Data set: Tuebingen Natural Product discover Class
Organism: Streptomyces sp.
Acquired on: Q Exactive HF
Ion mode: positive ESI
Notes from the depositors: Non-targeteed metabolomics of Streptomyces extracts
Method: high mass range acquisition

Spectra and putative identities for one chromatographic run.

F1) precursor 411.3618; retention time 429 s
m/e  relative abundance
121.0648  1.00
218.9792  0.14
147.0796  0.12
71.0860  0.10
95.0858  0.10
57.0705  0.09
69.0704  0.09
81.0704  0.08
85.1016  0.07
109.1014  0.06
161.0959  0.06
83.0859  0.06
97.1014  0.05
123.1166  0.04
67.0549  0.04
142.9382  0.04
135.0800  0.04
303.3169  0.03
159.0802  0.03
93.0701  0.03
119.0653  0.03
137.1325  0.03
The ion is C29H47O+.
Annotated peaks: 57.0705 C4H9+; 67.0549 C5H7+; 69.0704 C5H9+; 71.0860 C5H11+; 81.0704 C6H9+; 83.0859 C6H11+; 85.1016 C6H13+; 95.0858 C7H11+; 97.1014 C7H13+; 109.1014 C8H13+; 121.0648 C8H9O+; 123.1166 C9H15+; 161.0959 C11H13O+
Candidates for C29H46O [M+H]+, with the chance of each: stigmast-1,4-dien-3-one, CCC(CCC(C)C1CCC2C3CCC4=CC(=O)C=CC4(C)C3CCC12C)C(C)C: 0.40; 5DFB5B8A-B23B-476A-A16D-E3081D5A7195, CCC(CCC(C)C1CCC2C3CCC4=CC=CC(=O)C4(C)C3CCC12C)C(C)C: 0.04; not listed: 0.56

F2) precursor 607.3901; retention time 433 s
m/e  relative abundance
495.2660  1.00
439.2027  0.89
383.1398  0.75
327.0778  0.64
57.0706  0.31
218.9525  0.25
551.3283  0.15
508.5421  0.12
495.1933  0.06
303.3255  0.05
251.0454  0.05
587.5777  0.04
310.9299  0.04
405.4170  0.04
Likely formula C38H55O4P ([M+H]+, ion C38H56O4P+).
Annotated peaks: 57.0706 C4H9+; 327.0778 C18H16O4P+; 439.2027 C26H32O4P+ (C12H24 lost); 495.2660 C30H40O4P+ (C8H16 lost); 551.3283 C34H48O4P+ (C4H8 lost)
Candidates for C38H55O4P [M+H]+, with the chance of each: CC(C)(C)c1ccc(OP(=O)(Oc2ccc(C(C)(C)C)cc2C(C)(C)C)Oc2ccc(C(C)(C)C)cc2C(C)(C)C)cc1 (in silico): 0.15; (2-tert-butylphenyl) bis(2,4-ditert-butylphenyl) phosphate, CC(C)(C)c1ccc(OP(=O)(Oc2ccccc2C(C)(C)C)Oc2ccc(C(C)(C)C)cc2C(C)(C)C)c(C(C)(C)C)c1: 0.14; not listed: 0.71

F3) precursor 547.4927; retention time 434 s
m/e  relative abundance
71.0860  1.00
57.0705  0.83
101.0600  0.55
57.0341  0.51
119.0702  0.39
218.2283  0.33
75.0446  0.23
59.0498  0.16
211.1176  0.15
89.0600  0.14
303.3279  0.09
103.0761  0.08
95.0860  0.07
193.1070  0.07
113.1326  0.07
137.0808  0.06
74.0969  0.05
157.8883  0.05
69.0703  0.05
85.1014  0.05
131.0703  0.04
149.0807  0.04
Likely formula C32H66O6 ([M+H]+, ion C32H67O6+). Likely class: Glycerolipids.
Annotated peaks: 57.0341 C3H5O+; 57.0705 C4H9+; 59.0498 C3H7O+; 69.0703 C5H9+; 71.0860 C5H11+; 75.0446 C3H7O2+; 85.1014 C6H13+; 95.0860 C7H11+; 101.0600 C5H9O2+; 103.0761 C5H11O2+; 113.1326 C8H17+; 119.0702 C5H11O3+; 131.0703 C6H11O3+; 137.0808 C5H13O4+; 149.0807 C6H13O4+; 193.1070 C8H17O5+; 211.1176 C8H19O6+
Candidates for C32H66O6 [M+H]+, with the chance of each: CCCCCCCCCCCCOCC(O)COCCOCC(O)COCCCCCCCCCCCC: 0.18; not listed: 0.82

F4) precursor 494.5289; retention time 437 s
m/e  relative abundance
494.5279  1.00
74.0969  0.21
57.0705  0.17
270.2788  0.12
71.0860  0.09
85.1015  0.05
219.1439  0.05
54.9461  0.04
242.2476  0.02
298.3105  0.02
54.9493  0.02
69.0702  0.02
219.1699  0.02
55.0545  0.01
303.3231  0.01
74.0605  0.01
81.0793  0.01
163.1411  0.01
Likely formula C33H67NO ([M+H]+, ion C33H68NO+). Likely class: Fatty Acyls.
Annotated peaks: 55.0545 C4H7+; 57.0705 C4H9+; 69.0702 C5H9+; 71.0860 C5H11+; 74.0605 C3H8NO+; 74.0969 C4H12N+; 85.1015 C6H13+; 242.2476 C15H32NO+; 270.2788 C17H36NO+; 298.3105 C19H40NO+ (C14H28 lost); 494.5279 C33H68NO+ precursor

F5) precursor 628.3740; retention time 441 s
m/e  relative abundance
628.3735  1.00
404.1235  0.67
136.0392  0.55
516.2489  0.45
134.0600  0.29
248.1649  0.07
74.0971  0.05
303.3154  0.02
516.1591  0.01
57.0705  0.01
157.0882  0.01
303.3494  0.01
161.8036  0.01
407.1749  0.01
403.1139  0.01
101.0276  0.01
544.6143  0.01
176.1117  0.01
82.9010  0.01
C38H49N3O5, seen as [M+H]+. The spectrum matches Bemotrizinol, c1cc(OCC(CC)CCCC)cc(O)c1-c1nc(-c2ccc(OC)cc2)nc(-c2ccc(OCC(CC)CCCC)cc2O)n1 (MSI level 2).
Annotated peaks: 134.0600 C8H8NO+; 136.0392 C7H6NO2+; 248.1649 C15H22NO2+; 404.1235 C22H18N3O5+; 516.2489 C30H34N3O5+ (C8H16 lost); 628.3735 C38H50N3O5+ precursor

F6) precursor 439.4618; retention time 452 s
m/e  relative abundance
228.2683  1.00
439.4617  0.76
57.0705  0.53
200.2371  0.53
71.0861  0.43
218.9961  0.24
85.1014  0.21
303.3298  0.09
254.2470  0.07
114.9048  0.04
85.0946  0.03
Likely formula C28H58N2O ([M+H]+, ion C28H59N2O+). Likely class: Organic carbonic acids and derivatives.
Annotated peaks: 57.0705 C4H9+; 71.0861 C5H11+; 85.1014 C6H13+; 200.2371 C13H30N+; 228.2683 C15H34N+; 439.4617 C28H59N2O+ precursor
Candidates for C28H58N2O [M+H]+, with the chance of each: CCCCCCCCCCCCCCCNC(=O)NCCCCCCCCCCCC (in silico): 0.11; not listed: 0.89

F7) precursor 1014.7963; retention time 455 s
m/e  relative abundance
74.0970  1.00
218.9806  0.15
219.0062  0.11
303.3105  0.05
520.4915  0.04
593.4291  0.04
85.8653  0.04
Not annotated.

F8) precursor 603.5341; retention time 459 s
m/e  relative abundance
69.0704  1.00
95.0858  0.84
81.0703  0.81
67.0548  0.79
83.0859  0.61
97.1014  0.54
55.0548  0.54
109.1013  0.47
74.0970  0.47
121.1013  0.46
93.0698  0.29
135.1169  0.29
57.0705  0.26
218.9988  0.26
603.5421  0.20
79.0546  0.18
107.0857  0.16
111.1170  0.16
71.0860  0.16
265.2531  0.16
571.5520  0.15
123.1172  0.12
Likely formula C39H72O5 ([M+H-H2O]+, ion C39H71O4+).
Annotated peaks: 55.0548 C4H7+; 57.0705 C4H9+; 67.0548 C5H7+; 69.0704 C5H9+; 71.0860 C5H11+; 79.0546 C6H7+; 81.0703 C6H9+; 83.0859 C6H11+; 93.0698 C7H9+; 95.0858 C7H11+; 97.1014 C7H13+; 107.0857 C8H11+; 109.1013 C8H13+; 111.1170 C8H15+; 121.1013 C9H13+; 123.1172 C9H15+; 135.1169 C10H15+; 265.2531 C18H33O+; 603.5421 C39H71O4+ precursor

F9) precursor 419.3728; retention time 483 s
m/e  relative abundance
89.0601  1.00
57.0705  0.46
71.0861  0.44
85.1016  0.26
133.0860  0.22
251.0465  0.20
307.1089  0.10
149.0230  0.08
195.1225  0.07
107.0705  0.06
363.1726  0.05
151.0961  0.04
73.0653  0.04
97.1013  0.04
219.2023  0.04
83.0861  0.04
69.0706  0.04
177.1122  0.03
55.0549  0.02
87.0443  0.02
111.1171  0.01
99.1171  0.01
Likely formula C24H50O5 ([M+H]+, ion C24H51O5+). Likely class: Organooxygen compounds.
Annotated peaks: 57.0705 C4H9+; 71.0861 C5H11+; 85.1016 C6H13+; 107.0705 C4H11O3+; 151.0961 C6H15O4+; 195.1225 C8H19O5+
Candidates for C24H50O5 [M+H]+, with the chance of each: 2-[2-[2-(2-hexadecoxyethoxy)ethoxy]ethoxy]ethanol, CCCCCCCCCCCCCCCCOCCOCCOCCOCCO: 0.30; not listed: 0.70
